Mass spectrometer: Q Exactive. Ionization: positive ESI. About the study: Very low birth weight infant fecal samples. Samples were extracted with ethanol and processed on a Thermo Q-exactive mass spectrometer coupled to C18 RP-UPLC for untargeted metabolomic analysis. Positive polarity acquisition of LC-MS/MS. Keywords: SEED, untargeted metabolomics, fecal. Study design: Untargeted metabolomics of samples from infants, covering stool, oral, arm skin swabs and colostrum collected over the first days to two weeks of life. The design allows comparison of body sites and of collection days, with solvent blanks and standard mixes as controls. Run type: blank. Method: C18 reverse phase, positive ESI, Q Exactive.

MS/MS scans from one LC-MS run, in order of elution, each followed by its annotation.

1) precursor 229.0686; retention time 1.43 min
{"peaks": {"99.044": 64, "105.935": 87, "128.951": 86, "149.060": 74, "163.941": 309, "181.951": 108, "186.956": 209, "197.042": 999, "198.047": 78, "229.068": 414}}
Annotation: C8H14NaO6+; most likely C8H14O6 as [M+Na]+. No structure assigned.
Assigned peaks: 99.044 = C5H7O2+; 197.042 = C7H10NaO5+ (CH4O lost); 229.068 = C8H14NaO6+ (precursor)

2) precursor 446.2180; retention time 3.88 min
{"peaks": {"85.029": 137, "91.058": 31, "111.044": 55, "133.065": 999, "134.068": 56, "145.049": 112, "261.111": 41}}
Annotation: C24H32NO7+; most likely C24H28O7 as [M+NH4]+. No structure assigned.
Assigned peaks: 85.029 = C4H5O2+; 111.044 = C6H7O2+; 133.065 = C9H9O+; 145.049 = C6H9O4+

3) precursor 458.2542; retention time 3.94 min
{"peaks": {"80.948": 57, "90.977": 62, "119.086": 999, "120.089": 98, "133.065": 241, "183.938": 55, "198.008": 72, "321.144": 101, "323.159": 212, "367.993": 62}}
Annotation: Unknown.

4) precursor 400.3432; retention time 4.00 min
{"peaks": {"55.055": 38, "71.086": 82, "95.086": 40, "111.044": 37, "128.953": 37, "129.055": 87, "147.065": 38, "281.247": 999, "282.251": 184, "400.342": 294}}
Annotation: Composition C23H46NO4+; not identified further.
Assigned peaks: 71.086 = C5H11+; 129.055 = C6H9O3+; 281.247 = C18H33O2+; 400.342 = C23H46NO4+ (precursor)
Candidates for C23H46NO4 [M]+, with the chance of each: 2-[(3S)-3-acetyloxyhexadecanoyl]oxyethyl-trimethylazanium, CCCCCCCCCCCCCC(CC(=O)OCC[N+](C)(C)C)OC(C)=O: 0.18; something else: 0.82

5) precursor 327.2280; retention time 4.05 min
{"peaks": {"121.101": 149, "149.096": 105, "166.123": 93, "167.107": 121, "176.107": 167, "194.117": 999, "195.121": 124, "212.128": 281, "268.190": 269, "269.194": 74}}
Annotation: C17H31N2O4+; most likely C17H27NO4 as [M+NH4]+. No structure assigned.
Assigned peaks: 121.101 = C9H13+; 149.096 = C10H13O+; 166.123 = C10H16NO+; 167.107 = C10H15O2+; 176.107 = C11H14NO+; 194.117 = C11H16NO2+; 212.128 = C11H18NO3+; 268.190 = C15H26NO3+ (C2H5NO lost)

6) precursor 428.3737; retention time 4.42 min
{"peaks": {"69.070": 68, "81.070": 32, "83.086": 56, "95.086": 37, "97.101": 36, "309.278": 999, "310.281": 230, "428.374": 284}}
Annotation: Composition C25H50NO4+; not identified further.
Assigned peaks: 69.070 = C5H9+; 83.086 = C6H11+; 309.278 = C20H37O2+; 428.374 = C25H50NO4+ (precursor)

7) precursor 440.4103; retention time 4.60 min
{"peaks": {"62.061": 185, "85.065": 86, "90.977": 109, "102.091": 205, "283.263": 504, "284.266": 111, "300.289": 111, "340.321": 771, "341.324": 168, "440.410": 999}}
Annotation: C27H54NO3+; most likely C27H53NO3 as [M+H]+. No structure assigned. Likely class: Fatty Acyls.
Assigned peaks: 62.061 = C2H8NO+; 85.065 = C5H9O+; 102.091 = C5H12NO+; 283.263 = C18H35O2+; 300.289 = C18H38NO2+; 340.321 = C21H42NO2+; 440.410 = C27H54NO3+ (precursor)
Candidates for C27H53NO3 [M+H]+, with the chance of each: CCCCCCCCCCCCCCCC(=O)OCCN1C(C)(C)CC(O)CC1(C)C (in silico): 0.20; something else: 0.80

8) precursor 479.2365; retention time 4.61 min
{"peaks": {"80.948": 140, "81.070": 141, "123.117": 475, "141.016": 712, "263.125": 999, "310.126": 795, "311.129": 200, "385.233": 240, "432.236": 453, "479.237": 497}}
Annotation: C22H36N2NaO8+; most likely C22H36N2O8 as [M+Na]+. No structure assigned. Likely class: Prenol lipids.
Assigned peaks: 81.070 = C6H9+; 123.117 = C9H15+; 141.016 = C4H6NaO4+; 263.125 = C13H20NaO4+; 310.126 = C13H21NNaO6+; 385.233 = C19H33N2O6+ (C3H3NaO2 lost); 479.237 = C22H36N2NaO8+ (precursor)
